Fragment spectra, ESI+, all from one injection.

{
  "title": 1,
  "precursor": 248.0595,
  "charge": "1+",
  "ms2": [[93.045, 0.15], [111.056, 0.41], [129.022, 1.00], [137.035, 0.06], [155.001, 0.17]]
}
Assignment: Neutral formula C12H10ClN3O ([M+H]+); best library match Forchlorfenuron, SMILES O=C(Nc1ccccc1)Nc1ccnc(Cl)c1. (Organoheterocyclic compounds / Pyridines and derivatives). Eluted at 3.0 min.
Peak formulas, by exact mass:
- 93.045: C5H5N2+ (C7H6ClNO lost)
- 111.056: C5H7N2O+ (C7H4ClN lost)
- 129.022: C5H6ClN2+ from *Nc1ccnc(Cl)c1
- 155.001: C6H4ClN2O+ from *C(=O)Nc1ccnc(Cl)c1

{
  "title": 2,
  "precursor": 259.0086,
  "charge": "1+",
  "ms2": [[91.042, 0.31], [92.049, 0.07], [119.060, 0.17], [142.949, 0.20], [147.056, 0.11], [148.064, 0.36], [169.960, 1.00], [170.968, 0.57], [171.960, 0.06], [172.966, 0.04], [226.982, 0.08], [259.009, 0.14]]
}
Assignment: C9H11BrN2O2, seen as [M+H]+. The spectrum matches Metobromuron, CON(C)C(=O)Nc1ccc(Br)cc1 (MSI level 2). A positional isomer or stereoisomer could give the same spectrum. Compound class: Benzene and substituted derivatives. Eluted at 3.2 min.
Peak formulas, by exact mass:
- 91.042: C6H5N+•
- 92.049: C6H6N+ (C3H6BrNO2 lost)
- 119.060: C7H7N2+ (C2H5BrO2 lost)
- 142.949: C5H4Br+ (C4H8N2O2 lost)
- 147.056: C8H7N2O+ (CH5BrO lost)
- 148.064: C8H8N2O+•
- 169.960: C6H5BrN+ from *Nc1ccc(Br)cc1
- 170.968: C6H6BrN+•
- 226.982: C8H8BrN2O+ (CH4O lost)
- 259.009: C9H12BrN2O2+ (precursor)

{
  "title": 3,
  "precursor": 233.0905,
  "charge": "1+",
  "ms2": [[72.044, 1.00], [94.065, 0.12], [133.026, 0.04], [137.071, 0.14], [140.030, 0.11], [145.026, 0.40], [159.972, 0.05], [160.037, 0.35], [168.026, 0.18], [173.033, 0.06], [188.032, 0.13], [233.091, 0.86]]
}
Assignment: [M+H]+, C10H11F3N2O, CN(C)C(=O)Nc1cccc(C(F)(F)F)c1, Fluometuron [level 2]. Eluted at 3.0 min.
Peak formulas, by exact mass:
- 72.044: C3H6NO+ (C7H6F3N lost)
- 94.065: C6H8N+ (C4H4F3NO lost)
- 133.026: C6H4F3+ (C4H8N2O lost)
- 137.071: C7H9N2O+ (C3H3F3 lost)
- 140.030: C7H4F2N+ (C3H8FNO lost)
- 145.026: C7H4F3+ from *c1cccc(C(F)(F)F)c1
- 160.037: C7H5F3N+ from *Nc1cccc(C(F)(F)F)c1
- 173.033: C7H4F3N2+ (C3H8O lost)
- 188.032: C8H5F3NO+ (C2H7N lost)
- 233.091: C10H12F3N2O+ (precursor)

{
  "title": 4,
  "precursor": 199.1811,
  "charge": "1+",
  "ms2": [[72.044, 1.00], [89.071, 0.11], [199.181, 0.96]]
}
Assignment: Ion formula C11H23N2O+; adduct and structure open. Likely class: Organic carbonic acids and derivatives. Eluted at 3.1 min.
Peak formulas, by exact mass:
- 72.044: C3H6NO+ (C8H17N lost)
- 89.071: C3H9N2O+ (C8H14 lost)
- 199.181: C11H23N2O+ (precursor)

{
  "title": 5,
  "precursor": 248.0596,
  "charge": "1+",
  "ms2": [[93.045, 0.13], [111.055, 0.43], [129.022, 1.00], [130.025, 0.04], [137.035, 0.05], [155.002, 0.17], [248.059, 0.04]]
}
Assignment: [M+H]+, C12H10ClN3O, O=C(Nc1ccccc1)Nc1ccnc(Cl)c1, Forchlorfenuron [level 2] No standard was run, so an isomer is possible. Class: Organoheterocyclic compounds / Pyridines and derivatives. Eluted at 2.6 min.
Peak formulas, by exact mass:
- 93.045: C5H5N2+ (C7H6ClNO lost)
- 111.055: C5H7N2O+ (C7H4ClN lost)
- 129.022: C5H6ClN2+ from *Nc1ccnc(Cl)c1
- 155.002: C6H4ClN2O+ from *C(=O)Nc1ccnc(Cl)c1
- 248.059: C12H11ClN3O+ (precursor)

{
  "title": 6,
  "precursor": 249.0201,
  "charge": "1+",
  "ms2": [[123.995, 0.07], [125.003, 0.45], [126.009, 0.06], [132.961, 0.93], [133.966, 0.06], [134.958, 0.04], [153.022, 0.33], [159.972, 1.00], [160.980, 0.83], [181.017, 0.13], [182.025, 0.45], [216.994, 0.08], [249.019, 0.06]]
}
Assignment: [M+H]+ of Linuron (C9H10Cl2N2O2); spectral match. CON(C)C(=O)Nc1ccc(Cl)c(Cl)c1 Stereochemistry is not determined. Class: Benzene and substituted derivatives. Eluted at 3.4 min.
Peak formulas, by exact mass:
- 123.995: C6H3ClN+ (C3H8ClNO2 lost)
- 125.003: C6H4ClN+•
- 132.961: C5H3Cl2+ (C4H8N2O2 lost)
- 153.022: C7H6ClN2+ (C2H5ClO2 lost)
- 159.972: C6H4Cl2N+ from *Nc1ccc(Cl)c(Cl)c1
- 160.980: C6H5Cl2N+•
- 181.017: C8H6ClN2O+ (CH5ClO lost)
- 182.025: C8H7ClN2O+•
- 216.994: C8H7Cl2N2O+ (CH4O lost)
- 249.019: C9H11Cl2N2O2+ (precursor)

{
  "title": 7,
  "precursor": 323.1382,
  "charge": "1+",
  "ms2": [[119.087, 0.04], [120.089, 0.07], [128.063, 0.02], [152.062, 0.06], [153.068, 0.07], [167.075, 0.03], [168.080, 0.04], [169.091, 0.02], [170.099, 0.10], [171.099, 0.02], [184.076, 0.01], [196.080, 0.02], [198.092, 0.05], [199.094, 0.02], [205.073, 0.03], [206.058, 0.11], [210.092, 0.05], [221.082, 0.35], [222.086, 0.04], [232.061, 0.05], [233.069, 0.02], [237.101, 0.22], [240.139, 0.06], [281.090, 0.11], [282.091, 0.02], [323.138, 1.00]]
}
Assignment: C17H20N2O3, seen as [M+Na]+. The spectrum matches Bifenazate, COc1ccc(-c2ccccc2)cc1NNC(=O)OC(C)C (MSI level 2). Eluted at 3.6 min.
Peak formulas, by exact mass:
- 152.062: C12H8+•
- 184.076: C12H10NO+ (C5H10NNaO2 lost)
- 198.092: C13H12NO+ from *Nc1cc(-c2ccccc2)ccc1OC
- 205.073: C12H10N2Na+ (C5H10O3 lost)
- 206.058: C12H9NNaO+ (C5H11NO2 lost)
- 210.092: C14H12NO+ (C3H8NNaO2 lost)
- 221.082: C13H12NNaO+•
- 233.069: C13H10N2NaO+ (C4H10O2 lost)
- 237.101: C13H14N2NaO+ (C4H6O2 lost)
- 240.139: C16H18NO+ (CH2NNaO2 lost)
- 281.090: C14H14N2NaO3+ (C3H6 lost)
- 323.138: C17H20N2NaO3+ (precursor)

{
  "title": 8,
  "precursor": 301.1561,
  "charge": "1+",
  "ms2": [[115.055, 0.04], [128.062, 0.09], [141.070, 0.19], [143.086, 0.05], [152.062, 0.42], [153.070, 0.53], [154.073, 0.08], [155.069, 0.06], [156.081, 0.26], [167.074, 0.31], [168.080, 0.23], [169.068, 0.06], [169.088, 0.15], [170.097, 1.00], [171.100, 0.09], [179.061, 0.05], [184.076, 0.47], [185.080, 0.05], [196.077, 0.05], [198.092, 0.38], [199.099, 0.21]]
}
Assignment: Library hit: Bifenazate; C17H20N2O3; [M+H]+; c1(OC)ccc(-c2ccccc2)cc1NNC(=O)OC(C)C. (Benzenoids > Benzene and substituted derivatives). Eluted at 3.6 min.
Peak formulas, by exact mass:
- 115.055: C9H7+ (C8H14N2O3 lost)
- 141.070: C11H9+ (C6H12N2O3 lost)
- 143.086: C11H11+ (C6H10N2O3 lost)
- 152.062: C12H8+•
- 153.070: C12H9+ (C5H12N2O3 lost)
- 156.081: C11H10N+ (C6H11NO3 lost)
- 167.074: C12H9N+•
- 168.080: C12H10N+ (C5H11NO3 lost)
- 169.088: C12H11N+•
- 170.097: C12H12N+ (C5H9NO3 lost)
- 184.076: C12H10NO+ (C5H11NO2 lost)
- 196.077: C13H10NO+ (C4H11NO2 lost)
- 198.092: C13H12NO+ from *Nc1cc(-c2ccccc2)ccc1OC
- 199.099: C13H13NO+•

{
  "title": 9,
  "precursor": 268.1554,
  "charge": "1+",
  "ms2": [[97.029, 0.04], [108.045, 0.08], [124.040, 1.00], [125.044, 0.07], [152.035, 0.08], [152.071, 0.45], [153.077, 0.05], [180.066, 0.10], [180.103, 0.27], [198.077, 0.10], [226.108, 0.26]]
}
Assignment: Level 2: diethofencarb | C14H21NO4 | [M+H]+ | CCOc1ccc(NC(=O)OC(C)C)cc1OCC. Belongs to Benzenoids / Benzene and substituted derivatives. Eluted at 3.4 min.
Peak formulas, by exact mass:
- 97.029: C5H5O2+ (C9H17NO2 lost)
- 108.045: C6H6NO+ (C8H16O3 lost)
- 124.040: C6H6NO2+ (C8H16O2 lost)
- 152.035: C7H6NO3+ (C7H16O lost)
- 152.071: C8H10NO2+ (C6H12O2 lost)
- 180.066: C9H10NO3+ (C5H12O lost)
- 180.103: C10H14NO2+ from *Nc1ccc(OCC)c(OCC)c1
- 198.077: C9H12NO4+ (C5H10 lost)
- 226.108: C11H16NO4+ (C3H6 lost)

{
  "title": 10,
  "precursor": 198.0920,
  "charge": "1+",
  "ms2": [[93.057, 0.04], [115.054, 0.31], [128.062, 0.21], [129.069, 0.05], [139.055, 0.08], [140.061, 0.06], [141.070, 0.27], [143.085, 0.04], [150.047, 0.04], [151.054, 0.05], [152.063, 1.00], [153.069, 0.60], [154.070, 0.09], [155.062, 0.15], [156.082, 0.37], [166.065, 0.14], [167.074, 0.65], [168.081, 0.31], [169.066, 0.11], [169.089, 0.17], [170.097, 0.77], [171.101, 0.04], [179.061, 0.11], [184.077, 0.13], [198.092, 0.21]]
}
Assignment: Ion formula C13H12NO+; adduct and structure open. Possibly an in-source product of scan 8. Eluted at 3.6 min.
Peak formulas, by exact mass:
- 115.054: C9H7+ (C4H5NO lost)
- 128.062: C10H8+•
- 139.055: C11H7+ (C2H5NO lost)
- 141.070: C11H9+ (C2H3NO lost)
- 143.085: C11H11+ (C2HNO lost)
- 151.054: C12H7+ (CH5NO lost)
- 152.063: C12H8+•
- 156.082: C11H10N+ (C2H2O lost)
- 166.065: C12H8N+ (CH4O lost)
- 167.074: C12H9N+•
- 168.081: C12H10N+ (CH2O lost)
- 169.089: C12H11N+•
- 170.097: C12H12N+ (CO lost)
- 184.077: C12H10NO+ (CH2 lost)
- 198.092: C13H12NO+ (precursor)

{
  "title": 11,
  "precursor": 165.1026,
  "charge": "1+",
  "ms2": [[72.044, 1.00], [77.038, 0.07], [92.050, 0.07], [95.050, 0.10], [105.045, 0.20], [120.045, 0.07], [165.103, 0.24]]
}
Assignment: [M+H]+ of Fenuron (C9H12N2O); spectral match. CN(C)C(=O)Nc1ccccc1 Stereochemistry is not determined. Eluted at 2.3 min.
Peak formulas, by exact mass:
- 72.044: C3H6NO+ (C6H7N lost)
- 77.038: C6H5+ phenyl
- 92.050: C6H6N+ from *Nc1ccccc1
- 95.050: C6H7O+ (C3H6N2 lost)
- 105.045: C6H5N2+ (C3H8O lost)
- 120.045: C7H6NO+ (C2H7N lost)
- 165.103: C9H13N2O+ (precursor)

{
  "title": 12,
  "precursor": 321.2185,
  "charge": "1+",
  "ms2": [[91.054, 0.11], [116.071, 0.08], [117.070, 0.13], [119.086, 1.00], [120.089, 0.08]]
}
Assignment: [M+H]+, C18H28N2O3, Cc1ccc(C(C)NC(=O)C(NC(=O)OC(C)C)C(C)C)cc1, iprovalicarb [level 2] A positional isomer or stereoisomer could give the same spectrum. Compound class: Organic acids and derivatives / Carboxylic acids and derivatives. Eluted at 3.3 min.
Peak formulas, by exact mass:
- 91.054: C7H7+ benzyl/tropylium
- 116.071: C5H10NO2+
- 117.070: C9H9+
- 119.086: C9H11+ from *C(C)c1ccc(C)cc1

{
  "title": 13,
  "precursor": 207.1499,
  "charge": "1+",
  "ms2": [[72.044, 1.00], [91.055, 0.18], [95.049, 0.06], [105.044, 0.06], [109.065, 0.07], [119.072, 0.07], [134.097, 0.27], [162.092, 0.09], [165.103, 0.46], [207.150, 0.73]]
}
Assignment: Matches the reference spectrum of Isoproturon. Formula C12H18N2O, ion [M+H]+, structure c1(C(C)C)ccc(NC(=O)N(C)C)cc1. Eluted at 2.9 min.
Peak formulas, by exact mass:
- 72.044: C3H6NO+ (C9H13N lost)
- 91.055: C7H7+ benzyl/tropylium
- 95.049: C6H7O+ (C6H12N2 lost)
- 109.065: C7H9O+ (C5H10N2 lost)
- 134.097: C9H12N+ from *Nc1ccc(C(C)C)cc1
- 162.092: C10H12NO+ (C2H7N lost)
- 165.103: C9H13N2O+ (C3H6 lost)
- 207.150: C12H19N2O+ (precursor)

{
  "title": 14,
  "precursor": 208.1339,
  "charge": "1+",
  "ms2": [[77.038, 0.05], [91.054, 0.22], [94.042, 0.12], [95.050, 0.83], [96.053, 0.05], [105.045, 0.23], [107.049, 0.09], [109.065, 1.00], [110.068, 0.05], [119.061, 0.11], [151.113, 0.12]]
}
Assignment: Ion formula C12H18NO2+; adduct and structure open. Likely class: Benzene and substituted derivatives. Eluted at 3.3 min.
Peak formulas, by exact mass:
- 77.038: C6H5+ (C6H13NO2 lost)
- 91.054: C7H7+ (C5H11NO2 lost)
- 94.042: C6H6O+•
- 95.050: C6H7O+ (C6H11NO lost)
- 107.049: C7H7O+ (C5H11NO lost)
- 109.065: C7H9O+ (C5H9NO lost)
- 151.113: C10H15O+ (C2H3NO lost)

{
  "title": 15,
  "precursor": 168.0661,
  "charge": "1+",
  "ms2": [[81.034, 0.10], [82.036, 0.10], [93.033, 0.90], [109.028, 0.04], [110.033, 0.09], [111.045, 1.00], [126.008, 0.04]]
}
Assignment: Ion formula C8H10NO3+; adduct and structure open. Eluted at 2.9 min.
Peak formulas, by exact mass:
- 81.034: C5H5O+ (C3H5NO2 lost)
- 93.033: C6H5O+ (C2H5NO2 lost)
- 109.028: C6H5O2+ (C2H5NO lost)
- 111.045: C6H7O2+ (C2H3NO lost)

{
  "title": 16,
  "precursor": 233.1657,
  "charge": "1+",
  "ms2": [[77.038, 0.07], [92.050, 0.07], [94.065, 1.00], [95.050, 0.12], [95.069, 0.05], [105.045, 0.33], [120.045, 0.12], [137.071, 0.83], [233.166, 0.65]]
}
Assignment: Ion C14H21N2O+, likely [M+H]+ of C14H20N2O; structure open. Likely class: Benzene and substituted derivatives. Eluted at 3.4 min.
Chance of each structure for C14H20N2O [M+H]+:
- 48% Siduron, CC1CCCCC1NC(=O)Nc1ccccc1
- 16% 1-cycloheptyl-3-phenylurea, O=C(Nc1ccccc1)NC1CCCCCC1
- 36% other
Peak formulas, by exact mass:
- 77.038: C6H5+ (C8H16N2O lost)
- 92.050: C6H6N+ (C8H15NO lost)
- 94.065: C6H8N+ (C8H13NO lost)
- 95.050: C6H7O+ (C8H14N2 lost)
- 105.045: C6H5N2+ (C8H16O lost)
- 120.045: C7H6NO+ (C7H15N lost)
- 137.071: C7H9N2O+ (C7H12 lost)
- 233.166: C14H21N2O+ (precursor)

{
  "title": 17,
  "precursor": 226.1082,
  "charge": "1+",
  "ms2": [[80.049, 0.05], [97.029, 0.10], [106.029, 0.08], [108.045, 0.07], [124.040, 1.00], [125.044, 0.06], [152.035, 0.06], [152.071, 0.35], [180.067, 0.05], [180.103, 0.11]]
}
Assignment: Ion formula C11H16NO4+; adduct and structure open. Likely class: Benzene and substituted derivatives. Eluted at 3.4 min.
Peak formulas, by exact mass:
- 80.049: C5H6N+ (C6H10O4 lost)
- 97.029: C5H5O2+ (C6H11NO2 lost)
- 106.029: C6H4NO+ (C5H12O3 lost)
- 108.045: C6H6NO+ (C5H10O3 lost)
- 124.040: C6H6NO2+ (C5H10O2 lost)
- 152.035: C7H6NO3+ (C4H10O lost)
- 152.071: C8H10NO2+ (C3H6O2 lost)
- 180.067: C9H10NO3+ (C2H6O lost)
- 180.103: C10H14NO2+ (CH2O2 lost)

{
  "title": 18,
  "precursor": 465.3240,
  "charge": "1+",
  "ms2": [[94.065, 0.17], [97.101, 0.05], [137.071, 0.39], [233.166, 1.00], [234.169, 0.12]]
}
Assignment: Ion formula C28H41N4O2+; adduct and structure open. Eluted at 3.4 min.
Peak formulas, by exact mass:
- 94.065: C6H8N+
- 97.101: C7H13+
- 137.071: C7H9N2O+
- 233.166: C14H21N2O+

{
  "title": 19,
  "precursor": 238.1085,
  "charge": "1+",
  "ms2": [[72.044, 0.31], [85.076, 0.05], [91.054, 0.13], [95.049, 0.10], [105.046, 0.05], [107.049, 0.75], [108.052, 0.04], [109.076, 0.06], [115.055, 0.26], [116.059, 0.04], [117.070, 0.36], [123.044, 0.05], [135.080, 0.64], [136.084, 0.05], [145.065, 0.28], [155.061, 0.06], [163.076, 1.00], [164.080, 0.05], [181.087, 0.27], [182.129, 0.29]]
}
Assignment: Putatively 3-Hydroxycarbofuran (C12H15NO4, [M+H]+): CNC(=O)Oc1cccc2c1OC(C)(C)C2O. Compound class: Organoheterocyclic compounds > Coumarans. Eluted at 2.4 min.
Peak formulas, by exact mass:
- 72.044: C3H6NO+ (C9H10O3 lost)
- 91.054: C7H7+ benzyl/tropylium
- 95.049: C6H7O+ (C6H9NO3 lost)
- 107.049: C7H7O+ (C5H9NO3 lost)
- 115.055: C9H7+ (C3H9NO4 lost)
- 117.070: C9H9+ (C3H7NO4 lost)
- 123.044: C7H7O2+ (C5H9NO2 lost)
- 135.080: C9H11O+ (C3H5NO3 lost)
- 145.065: C10H9O+ (C2H7NO3 lost)
- 163.076: C10H11O2+ from *c1cccc2c1OC(C)(C)C2O
- 181.087: C10H13O3+ from *Oc1cccc2c1OC(C)(C)C2O

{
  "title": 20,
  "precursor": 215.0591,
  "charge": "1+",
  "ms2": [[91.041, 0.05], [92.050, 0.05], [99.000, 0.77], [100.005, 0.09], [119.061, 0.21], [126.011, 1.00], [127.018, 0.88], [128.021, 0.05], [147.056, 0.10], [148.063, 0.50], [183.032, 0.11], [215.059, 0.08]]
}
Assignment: Monolinuron, C9H11ClN2O2, [M+H]+, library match (level 2). SMILES CON(C)C(=O)Nc1ccc(Cl)cc1 A positional isomer or stereoisomer could give the same spectrum. Eluted at 3.1 min.
Peak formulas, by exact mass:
- 92.050: C6H6N+ (C3H6ClNO2 lost)
- 99.000: C5H4Cl+ (C4H8N2O2 lost)
- 119.061: C7H7N2+ (C2H5ClO2 lost)
- 126.011: C6H5ClN+ from *Nc1ccc(Cl)cc1
- 127.018: C6H6ClN+•
- 147.056: C8H7N2O+ (CH5ClO lost)
- 148.063: C8H8N2O+•
- 183.032: C8H8ClN2O+ (CH4O lost)
- 215.059: C9H12ClN2O2+ (precursor)

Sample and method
Instrument: maXis
Run type: standard
Method: LC-MS/MS, qTOF maXis II HD
Material: pesticide standard mix 3
Dataset: Pesticide standards on the qTOF Maxis II HD in positive and negative ionisation mode. Collected for the EU project 3D-Plant2Cells
Tags: Standards, Pesticides
